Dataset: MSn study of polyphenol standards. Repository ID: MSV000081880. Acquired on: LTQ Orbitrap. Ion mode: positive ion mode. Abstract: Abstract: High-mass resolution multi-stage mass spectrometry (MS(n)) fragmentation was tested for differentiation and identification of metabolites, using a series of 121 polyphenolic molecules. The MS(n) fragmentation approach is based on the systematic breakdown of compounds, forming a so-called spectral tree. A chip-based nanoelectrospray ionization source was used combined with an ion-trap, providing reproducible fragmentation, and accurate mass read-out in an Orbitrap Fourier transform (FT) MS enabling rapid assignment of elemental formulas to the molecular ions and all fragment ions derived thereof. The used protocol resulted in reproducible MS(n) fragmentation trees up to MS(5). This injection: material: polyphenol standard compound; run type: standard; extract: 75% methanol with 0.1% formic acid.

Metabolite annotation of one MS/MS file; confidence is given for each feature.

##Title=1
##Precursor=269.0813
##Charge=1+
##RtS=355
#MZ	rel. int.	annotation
62.041	3
78.022	3
83.906	3
96.041	3
107.049	5	C7H7O+
117.854	3
136.016	38
167.199	3
185.809	3
187.105	3
192.150	4
194.830	3
199.083	4
210.070	3
213.091	29	C14H13O2+ (C2O2 lost)
214.094	4
227.071	7	C14H11O3+ (C2H2O lost)
237.055	25	C15H9O3+ (CH4O lost)
239.071	18	C15H11O3+ (CH2O lost)
240.079	9
241.086	100	C15H13O3+ (CO lost)
251.071	6	C16H11O3+ (H2O lost)
253.050	5	C15H9O4+ (CH4 lost)
254.058	56
255.066	84	C15H11O4+ (CH2 lost)
266.114	3
269.081	21	precursor
//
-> Composition C16H13O4+; not identified further. Class: Isoflavonoids. Confidence 1.00.

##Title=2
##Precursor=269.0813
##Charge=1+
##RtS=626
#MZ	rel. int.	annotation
62.091	4
107.049	8	C7H7O+
131.147	4
136.016	50
137.023	9
139.005	4
151.061	4
158.060	4
162.009	4
163.039	6	C9H7O3+
166.908	4
174.049	4
183.786	4
199.091	8
213.091	38	C14H13O2+ (C2O2 lost)
214.095	4
226.953	4
227.071	5
237.055	43	C15H9O3+ (CH4O lost)
238.057	5
239.071	7	C15H11O3+ (CH2O lost)
240.078	31
241.087	43	C15H13O3+ (CO lost)
253.050	8	C15H9O4+ (CH4 lost)
253.266	4
254.058	100
255.066	34
269.081	31	precursor
//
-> [M+H]+ of C16H12O4. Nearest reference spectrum Formononetin, COc1ccc(-c2coc3cc(O)ccc3c2=O)cc1; the fit is partial, so an isomer is as likely. Class: Phenylpropanoids and polyketides > Isoflavonoids.

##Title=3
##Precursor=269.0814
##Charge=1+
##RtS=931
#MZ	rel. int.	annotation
66.027	3
76.016	4
103.065	4
107.049	9	C7H7O+
114.016	4
128.032	4
136.015	49
137.023	7
137.916	4
163.039	7	C9H7O3+
180.997	3
181.065	6
191.127	4
195.793	4
213.091	41	C14H13O2+ (C2O2 lost)
214.095	5
237.055	41	C15H9O3+ (CH4O lost)
239.071	10	C15H11O3+ (CH2O lost)
240.079	34
241.087	46	C15H13O3+ (CO lost)
251.071	6
253.049	9	C15H9O4+ (CH4 lost)
254.058	100
255.066	34
269.081	29	precursor
//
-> Formula C16H12O4, ion [M+H]+. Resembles Formononetin (COc1ccc(-c2coc3cc(O)ccc3c2=O)cc1) but not peak for peak; possibly an isomer. Belongs to Phenylpropanoids and polyketides / Isoflavonoids.
